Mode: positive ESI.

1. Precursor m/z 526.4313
89.060[100]
133.086[87]
177.112[25]
239.149[6] C10H23O6+
283.175[5] C12H27O7+
327.201[56] C14H31O8+
ID: C27H60NO8+; most likely C27H56O8 as [M+NH4]+. No structure assigned. Class: Organooxygen compounds. Confidence 0.99. Elutes at 662 s.
Chance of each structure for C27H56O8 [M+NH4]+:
- CCCCCCCCCCCCCOCCOCCOCCOCCOCCOCCOCCO (0.19)
- CCCCCCCCCCCC(C)OCCOCCOCCOCCOCCOCCOCCO (in silico) (0.10)
- not listed (0.71)

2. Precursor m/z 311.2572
79.054[4] C6H7+
81.070[11] C6H9+
83.086[48] C6H11+
85.101[6] C6H13+
93.070[6] C7H9+
95.086[10] C7H11+
97.065[6] C6H9O+
97.101[43] C7H13+
107.086[6] C8H11+
109.101[6] C8H13+
111.080[3] C7H11O+
111.117[13] C8H15+
121.101[9] C9H13+
123.117[3] C9H15+
125.096[3] C8H13O+
125.133[3] C9H17+
135.044[14]
135.117[8] C10H15+
149.133[4] C11H17+
161.096[7] C11H13O+
219.211[3] C16H27+
311.258[100] C19H35O3+ precursor
ID: Ion formula C19H35O3+; adduct and structure open. Confidence 1.00. Elutes at 620 s.

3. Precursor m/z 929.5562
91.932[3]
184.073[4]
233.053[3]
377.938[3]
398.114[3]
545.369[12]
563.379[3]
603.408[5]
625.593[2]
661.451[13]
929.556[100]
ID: Unassigned. Elutes at 605 s.

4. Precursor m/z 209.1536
79.054[23] C6H7+
81.070[97] C6H9+
83.086[15] C6H11+
91.054[13] C7H7+
93.070[36] C7H9+
95.086[100] C7H11+
97.065[19] C6H9O+
107.086[41] C8H11+
109.101[19] C8H13+
111.081[13] C7H11O+
114.091[21]
121.101[18] C9H13+
131.086[32] C10H11+
147.117[14] C11H15+
149.096[18] C10H13O+
149.133[23] C11H17+
163.148[15] C12H19+
166.123[15]
173.133[58] C13H17+
174.136[11]
191.143[20] C13H19O+
209.154[65] C13H21O2+ precursor
ID: Ion formula C13H21O2+; adduct and structure open. Confidence 1.00. Elutes at 678 s.

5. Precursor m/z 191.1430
79.055[9] C6H7+
81.070[15] C6H9+
91.054[13] C7H7+
93.070[23] C7H9+
95.086[12] C7H11+
105.070[8] C8H9+
107.086[27] C8H11+
109.065[7] C7H9O+
117.070[6] C9H9+
119.086[5] C9H11+
121.101[5] C9H13+
131.086[34] C10H11+
133.101[6] C10H13+
145.101[9] C11H13+
147.117[22] C11H15+
149.083[22]
163.148[6] C12H19+
173.133[98] C13H17+
191.143[100] C13H19O+ precursor
ID: Ion formula C13H19O+; adduct and structure open. Confidence 1.00. Elutes at 679 s.

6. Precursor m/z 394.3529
85.101[15] C6H13+
89.060[100]
107.070[9] C4H11O3+
133.086[49]
151.097[7] C6H15O4+
177.112[10]
195.123[60] C8H19O5+
377.327[39] C21H45O5+
ID: C21H48NO5+; most likely C21H44O5 as [M+NH4]+. No structure assigned. Class: Organooxygen compounds. Confidence 0.96. Elutes at 668 s.
Chance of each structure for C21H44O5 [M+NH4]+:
- 2-[2-[2-(2-tridecoxyethoxy)ethoxy]ethoxy]ethanol, CCCCCCCCCCCCCOCCOCCOCCOCCO (0.13)
- 2-[2-[2-(2-tridecan-7-yloxyethoxy)ethoxy]ethoxy]ethanol, CCCCCCC(CCCCCC)OCCOCCOCCOCCO (0.06)
- CCCCCCCCCCCC(C)OCCOCCOCCOCCO (in silico) (0.04)
- not listed (0.77)

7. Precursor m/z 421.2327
80.948[2]
90.977[2]
109.101[2] C8H13+
117.018[2] C4H5O4+
123.081[2] C8H11O+
141.089[2] C6H14NaO2+
146.982[29] C2H5NaO4P+
203.044[5] C6H13NaO4P+
221.055[11] C6H15NaO5P+
321.144[31] C12H27NaO6P+
421.233[100] C18H39NaO7P+ precursor
ID: C18H39NaO7P+; most likely C18H39O7P as [M+Na]+. No structure assigned. Class: Organic phosphoric acids and derivatives. Confidence 0.99. Elutes at 627 s.
Chance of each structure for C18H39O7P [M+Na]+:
- Tri(butoxyethyl)phosphate, CCCCOCCOP(=O)(OCCOCCCC)OCCOCCCC (0.17)
- not listed (0.83)

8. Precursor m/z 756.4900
81.070[7] C6H9+
85.101[6] C6H13+
95.086[15] C7H11+
109.101[8] C8H13+
111.117[5] C8H15+
123.117[4] C9H15+
184.073[22]
211.206[14] C14H27O+
285.242[100] C17H33O3+
495.441[40] C31H59O4+
511.257[11] C23H43O10S+
ID: Fragments are those of a sulfoquinovosyldiacylglycerol. Mass fits SQDG 14:0_14:0, C37H70O12S, as [M+NH4]+. Branching and the place of the chain on the backbone are not determined. Elutes at 633 s.

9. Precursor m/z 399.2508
83.086[24] C6H11+
98.984[16] H4O4P+
101.096[37] C6H13O+
125.000[5] C2H6O4P+
143.010[17] C2H8O5P+
199.073[100] C6H16O5P+
299.162[39] C12H28O6P+
358.151[6]
399.252[16] C18H40O7P+ precursor
ID: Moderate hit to Tri(butoxyethyl)phosphate, CCCCOCCOP(=O)(OCCOCCCC)OCCOCCCC; C18H39O7P as [M+H]+. The formula is firmer than the structure. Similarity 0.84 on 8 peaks. Elutes at 627 s.

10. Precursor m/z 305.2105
79.054[65] C6H7+
81.070[38] C6H9+
91.054[100] C7H7+
93.070[58] C7H9+
95.049[11] C6H7O+
95.086[24] C7H11+
105.070[54] C8H9+
107.086[23] C8H11+
109.101[6] C8H13+
117.070[12] C9H9+
119.086[17] C9H11+
121.101[19] C9H13+
129.070[7] C10H9+
131.086[17] C10H11+
133.101[29] C10H13+
135.117[8] C10H15+
145.101[13] C11H13+
147.117[9] C11H15+
171.117[7] C13H15+
305.211[46] C19H29O3+ precursor
ID: Ion formula C19H29O3+; adduct and structure open. Confidence 0.99. Elutes at 689 s.

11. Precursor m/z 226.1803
79.054[18] C6H7+
81.070[74] C6H9+
83.086[14] C6H11+
93.070[36] C7H9+
95.086[74] C7H11+
97.065[11] C6H9O+
107.086[57] C8H11+
109.101[12] C8H13+
114.956[13]
116.972[12]
117.980[29]
121.101[24] C9H13+
131.086[42] C10H11+
147.117[19] C11H15+
149.133[24] C11H17+
161.970[39]
163.148[34] C12H19+
173.133[100] C13H17+
180.175[13] C12H22N+
191.143[26] C13H19O+
209.154[25] C13H21O2+
226.180[36] C13H24NO2+ precursor
ID: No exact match. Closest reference: Brassylic acid, O=C(O)CCCCCCCCCCCC(=O)O ([M+H-H2O]+ 227.1642), shifted by -0.9840 (+HN -O). (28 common, 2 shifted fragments) That gives C13H24NO2+. Treat the relationship as a lead only. Elutes at 679 s.

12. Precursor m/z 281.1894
95.086[10] C7H11+
109.101[9] C8H13+
119.086[9] C9H11+
143.086[10] C11H11+
167.086[8] C13H11+
169.101[9] C13H13+
171.117[9] C13H15+
175.076[36]
181.101[9] C14H13+
183.117[19] C14H15+
185.133[10] C14H17+
193.102[9] C15H13+
195.117[10] C15H15+
197.132[14] C15H17+
207.117[19] C16H15+
209.132[10] C16H17+
221.133[20] C17H17+
235.149[8]
253.195[39] C19H25+
263.143[36]
263.179[55] C20H23+
281.190[100] C20H25O+ precursor
ID: Ion formula C20H25O+; adduct and structure open. Confidence 1.00. Elutes at 619 s.

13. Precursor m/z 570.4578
87.044[5] C4H7O2+
89.060[100] C4H9O2+
133.086[74] C6H13O3+
177.112[23] C8H17O4+
283.175[4] C12H27O7+
371.228[29] C16H35O9+
ID: C29H64NO9+; most likely C29H60O9 as [M+NH4]+. No structure assigned. Confidence 0.96. Elutes at 661 s.
Chance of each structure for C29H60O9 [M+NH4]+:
- CCCCCCCCCCCC(C)OCCOCCOCCOCCOCCOCCOCCOCCO (0.26)
- CCCCCCCCCCCCCOCCOCCOCCOCCOCCOCCOCCOCCO (0.14)
- CCCCCCCCCCC(CC)OCCOCCOCCOCCOCCOCCOCCOCCO (in silico) (0.04)
- CCCCCCC(CCCCCC)OCCOCCOCCOCCOCCOCCOCCOCCO (in silico) (0.03)
- not listed (0.53)

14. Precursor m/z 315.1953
81.070[36] C6H9+
91.054[34] C7H7+
93.070[31] C7H9+
117.070[27] C9H9+
129.070[49] C10H9+
131.086[31] C10H11+
133.101[25] C10H13+
143.086[36] C11H11+
145.101[26] C11H13+
155.070[26]
169.101[25] C13H13+
171.117[83] C13H15+
181.101[32] C14H13+
183.117[29] C14H15+
185.133[26] C14H17+
187.148[36]
195.117[29] C15H15+
209.133[27] C16H17+
251.180[100] C19H23+
279.174[32] C20H23O+
297.184[95] C20H25O2+
315.195[74] C20H27O3+ precursor
ID: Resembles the [M+H-H2O]+ spectrum of Gitoxigenin (CC12CCC(O)CC1CCC1C2CCC2(C)C(C3=CC(=O)OC3)C(O)CC12O, m/z 373.2373); the precursor differs by -C3H6O. 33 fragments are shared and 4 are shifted. That gives C20H27O3+. Treat the relationship as a lead only. Elutes at 628 s.

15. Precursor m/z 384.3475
81.070[19] C6H9+
83.086[28] C6H11+
85.101[6] C6H13+
93.070[6] C7H9+
95.086[18] C7H11+
97.065[5] C6H9O+
97.101[25] C7H13+
100.076[11] C5H10NO+
107.086[9] C8H11+
109.101[14] C8H13+
111.080[10] C7H11O+
111.117[9] C8H15+
114.091[7] C6H12NO+
121.101[11] C9H13+
123.117[8] C9H15+
125.133[7] C9H17+
135.117[17] C10H15+
149.133[11] C11H17+
163.148[6] C12H19+
303.304[19]
321.315[27] C22H41O+
338.342[100] C22H44NO+
ID: C23H46NO3+; most likely C23H45NO3 as [M+H]+. No structure assigned. Confidence 0.98. Elutes at 686 s.
Chance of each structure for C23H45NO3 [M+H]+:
- 23-amino-23-oxotricosanoic acid, NC(=O)CCCCCCCCCCCCCCCCCCCCCC(=O)O (0.14)
- not listed (0.86)

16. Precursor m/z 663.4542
327.078[21]
383.141[38] C22H24O4P+
439.204[54] C26H32O4P+
495.266[100] C30H40O4P+
551.329[62] C34H48O4P+
607.392[39] C38H56O4P+
663.456[8] C42H64O4P+ precursor
ID: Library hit: Tris(2,4-di-tert-butylphenyl)phosphate; C42H63O4P; [M+H]+; CC(C)(C)c1ccc(OP(=O)(Oc2ccc(C(C)(C)C)cc2C(C)(C)C)Oc2ccc(C(C)(C)C)cc2C(C)(C)C)c(C(C)(C)C)c1. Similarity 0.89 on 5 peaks. Elutes at 684 s.

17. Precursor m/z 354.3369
81.070[76] C6H9+
83.086[74] C6H11+
85.101[22] C6H13+
93.070[10] C7H9+
95.086[81] C7H11+
97.101[100] C7H13+
103.075[33]
109.101[49] C8H13+
111.117[55] C8H15+
119.085[10]
121.101[18] C9H13+
123.117[27] C9H15+
125.133[20] C9H17+
133.101[9]
135.117[19] C10H15+
147.117[10]
175.149[9]
301.289[20]
309.314[10]
319.300[37] C22H39O+
337.309[9] C22H41O2+
354.339[33] C22H44NO2+ precursor
ID: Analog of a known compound (NCCCCCCCCCCCCCCCC(=O)C1CCCCC1); mass difference +15.9949, +O. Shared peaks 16, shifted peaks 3. Ion C22H44NO2+, neutral C22H43NO2. The formula is firmer than the structure. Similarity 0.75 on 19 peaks. Elutes at 670 s.

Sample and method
Species: Pseudo-nitzschia subpacifica
Instrument: Q-Exactive
Preparation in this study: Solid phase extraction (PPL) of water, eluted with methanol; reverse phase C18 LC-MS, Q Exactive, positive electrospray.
Material: culture dissolved organic matter
Extract: unfiltered
Study: Pseudonitzschia Metabolomes
